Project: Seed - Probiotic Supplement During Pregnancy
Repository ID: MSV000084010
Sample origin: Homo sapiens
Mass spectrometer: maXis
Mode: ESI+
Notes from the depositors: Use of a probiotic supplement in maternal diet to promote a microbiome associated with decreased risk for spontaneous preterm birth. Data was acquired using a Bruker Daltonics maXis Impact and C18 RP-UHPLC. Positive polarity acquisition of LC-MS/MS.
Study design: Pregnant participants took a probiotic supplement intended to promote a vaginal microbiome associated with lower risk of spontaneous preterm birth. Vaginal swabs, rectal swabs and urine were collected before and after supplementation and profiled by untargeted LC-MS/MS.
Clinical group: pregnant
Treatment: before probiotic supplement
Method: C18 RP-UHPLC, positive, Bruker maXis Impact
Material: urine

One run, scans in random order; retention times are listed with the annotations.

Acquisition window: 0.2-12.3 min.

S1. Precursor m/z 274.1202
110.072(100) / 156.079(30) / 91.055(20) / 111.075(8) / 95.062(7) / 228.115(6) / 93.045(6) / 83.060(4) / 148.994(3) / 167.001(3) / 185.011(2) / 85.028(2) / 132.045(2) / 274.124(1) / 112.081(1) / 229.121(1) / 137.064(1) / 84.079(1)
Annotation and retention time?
Level 2: C14H15N3O3 | [M+H]+ | O=C(Cc1ccccc1)NC(Cc1cnc[nH]1)C(=O)O. tR 0.8 min.
Peak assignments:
- 228.115 C13H14N3O+ loss of CH2O2
- 110.072 C5H8N3+ histidine immonium
- 95.062 C5H7N2+ loss of C9H9NO3
- 93.045 C5H5N2+ loss of C9H11NO3
- 91.055 C7H7+ benzyl/tropylium
- 83.060 C4H7N2+ from *Cc1cnc[nH]1

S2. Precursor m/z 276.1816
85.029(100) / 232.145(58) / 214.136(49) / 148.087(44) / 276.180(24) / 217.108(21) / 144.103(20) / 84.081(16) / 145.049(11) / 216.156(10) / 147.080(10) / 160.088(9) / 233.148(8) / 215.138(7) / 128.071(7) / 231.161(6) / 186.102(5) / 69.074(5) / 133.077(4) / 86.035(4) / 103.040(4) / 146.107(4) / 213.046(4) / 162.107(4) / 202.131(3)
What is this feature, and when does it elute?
Level 3: CAR 6:0;O | C13H25NO5 | [M+H]+. tR 1.2 min.
Peak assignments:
- 276.180 precursor
- 231.161 C12H23O4+ loss of CH3NO
- 217.108 C10H17O5+ loss of C3H9N
- 147.080 C10H11O+ loss of C3H15NO4
- 145.049 C6H9O4+ loss of C7H17NO
- 144.103 C7H14NO2+ loss of C6H12O3
- 128.071 C6H10NO2+ loss of C7H16O3
- 85.029 C4H5O2+ loss of C9H21NO3
- 84.081 C5H10N+ loss of C8H16O5

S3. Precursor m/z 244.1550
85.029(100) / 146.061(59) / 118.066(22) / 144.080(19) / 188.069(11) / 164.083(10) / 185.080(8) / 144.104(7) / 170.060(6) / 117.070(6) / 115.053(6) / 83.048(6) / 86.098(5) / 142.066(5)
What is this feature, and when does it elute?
CAR 5:1, C12H21NO4, [M+H]+; acylcarnitine by its class-specific fragments. tR 1.4 min.
Peak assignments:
- 185.080 C9H13O4+ loss of C3H9N
- 146.061 C9H8NO+ loss of C3H14O3
- 144.104 C7H14NO2+ loss of C5H8O2
- 144.080 C10H10N+ loss of C2H12O4
- 142.066 C10H8N+ loss of C2H14O4
- 118.066 C8H8N+ loss of C4H14O4
- 117.070 C9H9+ loss of C3H13NO4
- 86.098 C5H12N+ loss of C7H10O4
- 85.029 C4H5O2+ loss of C8H17NO2
- 83.048 C5H7O+ loss of C7H15NO3

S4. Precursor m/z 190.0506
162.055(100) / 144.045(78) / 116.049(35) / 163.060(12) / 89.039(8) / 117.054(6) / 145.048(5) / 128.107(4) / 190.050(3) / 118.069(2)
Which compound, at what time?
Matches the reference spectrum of Kynurenic acid. Formula C10H7NO3, ion [M+H]+, structure O=C(O)c1cc(O)c2ccccc2n1. Alternative with the same formula: 1-oxo-1,2-dihydroisoquinoline-3-carboxylic acid (O=C(O)c1cc2ccccc2c(=O)[nH]1). Compound class: Organoheterocyclic compounds / Quinolines and derivatives. tR 1.3 min.
Peak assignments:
- 190.050 precursor
- 162.055 C9H8NO2+ loss of CO
- 144.045 C9H6NO+ loss of CH2O2
- 116.049 C8H6N+ loss of C2H2O3
- 89.039 C7H5+ loss of C3H3NO3

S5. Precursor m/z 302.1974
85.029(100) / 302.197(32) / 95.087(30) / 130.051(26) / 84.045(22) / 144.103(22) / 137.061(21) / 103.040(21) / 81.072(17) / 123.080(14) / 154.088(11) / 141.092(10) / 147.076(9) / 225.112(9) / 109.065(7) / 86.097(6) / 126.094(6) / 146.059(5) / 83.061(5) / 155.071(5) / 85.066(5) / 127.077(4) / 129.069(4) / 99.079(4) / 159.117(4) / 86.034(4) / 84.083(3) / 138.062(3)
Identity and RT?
Fragments are those of a acylcarnitine. Mass fits CAR 8:1;O, C15H27NO5, as [M+H]+. The places of the oxygens and of any double bond are not determined. tR 1.1 min.
Peak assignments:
- 302.197 precursor
- 225.112 C12H17O4+ loss of C3H11NO
- 155.071 C8H11O3+ loss of C7H17NO2
- 154.088 C8H12NO2+ loss of C7H16O3
- 144.103 C7H14NO2+ loss of C8H14O3
- 141.092 C8H13O2+ loss of C7H15NO3
- 137.061 C8H9O2+ loss of C7H19NO3
- 130.051 C5H8NO3+ loss of C10H20O2
- 129.069 C10H9+ loss of C5H19NO5
- 127.077 C7H11O2+ loss of C8H17NO3
- 126.094 C7H12NO+ loss of C8H16O4
- 123.080 C8H11O+ loss of C7H17NO4
- 109.065 C7H9O+ loss of C8H19NO4
- 103.040 C4H7O3+ loss of C11H21NO2
- 95.087 C7H11+
- 86.097 C5H12N+
- 85.066 C5H9O+
- 85.029 C4H5O2+
- 84.045 C4H6NO+
- 81.072 C6H9+

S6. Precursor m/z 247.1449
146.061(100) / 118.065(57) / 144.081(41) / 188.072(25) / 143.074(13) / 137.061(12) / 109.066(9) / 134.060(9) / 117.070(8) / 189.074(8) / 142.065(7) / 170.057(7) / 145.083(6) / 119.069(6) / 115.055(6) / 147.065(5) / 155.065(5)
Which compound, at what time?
Ion formula C14H19N2O2+; adduct and structure open. tR 1.5 min.
Peak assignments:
- 188.072 C11H10NO2+ loss of C3H9N
- 146.061 C9H8NO+ loss of C5H11NO
- 144.081 C10H10N+ loss of C4H9NO2
- 142.065 C10H8N+ loss of C4H11NO2
- 137.061 C8H9O2+ loss of C6H10N2
- 134.060 C8H8NO+ loss of C6H11NO
- 118.065 C8H8N+ loss of C6H11NO2
- 117.070 C9H9+ loss of C5H10N2O2
- 115.055 C9H7+ loss of C5H12N2O2
- 109.066 C7H9O+ loss of C7H10N2O

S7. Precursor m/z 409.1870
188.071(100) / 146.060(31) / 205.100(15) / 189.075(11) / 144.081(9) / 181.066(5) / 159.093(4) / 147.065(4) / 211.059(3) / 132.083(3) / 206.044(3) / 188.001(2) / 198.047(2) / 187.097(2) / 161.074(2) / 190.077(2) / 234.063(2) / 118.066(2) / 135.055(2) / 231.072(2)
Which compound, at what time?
Ion formula C22H25N4O4+; adduct and structure open. Class: Indoles and derivatives. tR 1.1 min.
Chance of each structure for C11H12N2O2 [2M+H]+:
- Tryptophan, NC(Cc1c[nH]c2ccccc12)C(=O)O (0.30)
- none of these (0.70)
Peak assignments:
- 205.100 C11H13N2O2+
- 188.071 C11H10NO2+
- 181.066 C13H9O+
- 159.093 C10H11N2+
- 146.060 C9H8NO+
- 144.081 C10H10N+

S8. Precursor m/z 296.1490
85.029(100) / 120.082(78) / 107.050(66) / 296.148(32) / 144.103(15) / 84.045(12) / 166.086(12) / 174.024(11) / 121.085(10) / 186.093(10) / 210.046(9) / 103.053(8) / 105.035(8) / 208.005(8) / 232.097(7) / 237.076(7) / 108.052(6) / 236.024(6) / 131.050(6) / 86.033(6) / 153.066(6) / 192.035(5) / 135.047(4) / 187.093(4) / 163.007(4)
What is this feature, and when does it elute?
Ion formula C15H22NO5+; adduct and structure open. tR 1.7 min.
Chance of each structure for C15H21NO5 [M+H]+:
- 4-hydroxyphenylacetoylcarnitine, C[N+](C)(C)CC(CC(=O)[O-])OC(=O)Cc1ccc(O)cc1 (0.18)
- none of these (0.82)
Peak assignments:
- 296.148 precursor
- 237.076 C12H13O5+ loss of C3H9N
- 232.097 C13H14NO3+ loss of C2H8O2
- 186.093 C12H12NO+ loss of C3H10O4
- 166.086 C9H12NO2+ loss of C6H10O3
- 144.103 C7H14NO2+ loss of C8H8O3
- 131.050 C9H7O+ loss of C6H15NO4
- 120.082 C8H10N+ loss of C7H12O5
- 107.050 C7H7O+ loss of C8H15NO4
- 105.035 C7H5O+ loss of C8H17NO4
- 103.053 C8H7+ loss of C7H15NO5
- 85.029 C4H5O2+
- 84.045 C4H6NO+
